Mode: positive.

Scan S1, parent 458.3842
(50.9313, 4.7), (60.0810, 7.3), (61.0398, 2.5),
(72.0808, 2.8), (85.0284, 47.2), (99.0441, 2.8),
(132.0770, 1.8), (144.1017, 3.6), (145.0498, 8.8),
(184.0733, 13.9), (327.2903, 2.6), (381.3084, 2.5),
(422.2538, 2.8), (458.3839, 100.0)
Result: CAR 19:0;O, C26H51NO5, [M+H]+; acylcarnitine by its class-specific fragments. The places of the oxygens and of any double bond are not determined. RT 829 s.

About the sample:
Organism: Homo sapiens
Material: vaginal fluid
Method: LC-MS/MS positive, data-dependent MS2 setting IE1
Data set: Metabolomic Profiling of Biological Reference Materials using a Multi-Platform High Resolution Mass Spectrometric Approach
